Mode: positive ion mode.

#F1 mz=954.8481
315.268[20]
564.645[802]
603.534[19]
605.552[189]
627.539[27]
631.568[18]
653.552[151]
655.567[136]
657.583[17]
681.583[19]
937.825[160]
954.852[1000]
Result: The ion is C61H112NO6+. Likely class: Glycerolipids. Retention time: 10.8 min.
Fragment ions: m/z 564.645 C39H82N+; m/z 605.552 C39H73O4+; m/z 653.552 C43H73O4+; m/z 655.567 C43H75O4+; m/z 937.825 C61H109O6+; m/z 954.852 C61H112NO6+ (precursor)

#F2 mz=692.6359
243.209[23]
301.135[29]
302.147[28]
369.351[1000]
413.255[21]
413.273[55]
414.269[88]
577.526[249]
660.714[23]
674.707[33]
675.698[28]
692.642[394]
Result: CE 20:3, C47H78O2, [M+NH4]+; cholesteryl ester by its class-specific fragments. Retention time: 10.8 min.
Fragment ions: m/z 369.351 C27H45+

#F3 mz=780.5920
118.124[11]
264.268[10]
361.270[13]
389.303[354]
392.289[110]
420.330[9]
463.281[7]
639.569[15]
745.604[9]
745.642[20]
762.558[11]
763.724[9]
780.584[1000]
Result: The ion is C45H83NO7P+. Likely class: Glycerophospholipids. Retention time: 10.9 min.
Fragment ions: m/z 389.303 C25H41O3+; m/z 392.289 C20H43NO4P+; m/z 639.569 C43H75O3+; m/z 780.584 C45H83NO7P+ (precursor)

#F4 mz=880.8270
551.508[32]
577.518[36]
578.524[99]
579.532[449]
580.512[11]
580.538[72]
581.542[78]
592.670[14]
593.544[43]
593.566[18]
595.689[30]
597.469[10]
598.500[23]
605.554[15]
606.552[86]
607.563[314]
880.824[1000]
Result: Tentative: TG 52:0 (C55H106O6, [M+NH4]+). Sum composition; the individual chains are not resolved. (triacylglycerol). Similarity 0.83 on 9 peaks. Retention time: 11.1 min.
Fragment ions: m/z 579.532 C37H71O4+; m/z 607.563 C39H75O4+; m/z 880.824 C55H110NO6+ (precursor)

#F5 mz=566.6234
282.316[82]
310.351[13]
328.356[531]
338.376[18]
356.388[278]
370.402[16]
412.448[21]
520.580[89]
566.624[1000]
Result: The ion is C38H80NO+. Likely class: Organonitrogen compounds. Retention time: 11.1 min.
Fragment ions: m/z 282.316 C19H40N+; m/z 328.356 C21H46NO+; m/z 356.388 C23H50NO+; m/z 520.580 C36H74N+; m/z 566.624 C38H80NO+ (precursor)
Possible structures for C38H79NO [M+H]+ (probability): N-ethyl-N-octadecyloctadecan-1-amine oxide, CCCCCCCCCCCCCCCCCC[N+]([O-])(CC)CCCCCCCCCCCCCCCCCC: 7%; N-ethoxy-N-octadecyloctadecan-1-amine, CCCCCCCCCCCCCCCCCCN(CCCCCCCCCCCCCCCCCC)OCC: 5%; none of these: 88%

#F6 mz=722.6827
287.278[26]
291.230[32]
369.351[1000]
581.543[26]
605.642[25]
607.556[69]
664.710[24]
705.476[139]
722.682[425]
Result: cholesteryl ester; CE 22:2; C49H84O2; [M+NH4]+. Retention time: 11.3 min.
Fragment ions: m/z 369.351 C27H45+; m/z 722.682 C49H88NO2+ (precursor)

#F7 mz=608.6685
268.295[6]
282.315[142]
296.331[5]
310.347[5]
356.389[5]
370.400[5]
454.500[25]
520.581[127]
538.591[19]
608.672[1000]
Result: The ion is C41H86NO+. Retention time: 11.6 min.
Fragment ions: m/z 282.315 C19H40N+; m/z 454.500 C30H64NO+; m/z 520.581 C36H74N+; m/z 538.591 C36H76NO+; m/z 608.672 C41H86NO+ (precursor)

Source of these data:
Species: Mus musculus
Run details: material: dorsal root ganglia; treatment: high-fat diet; strain: C57BL/6; time: 24 weeks of age
Study: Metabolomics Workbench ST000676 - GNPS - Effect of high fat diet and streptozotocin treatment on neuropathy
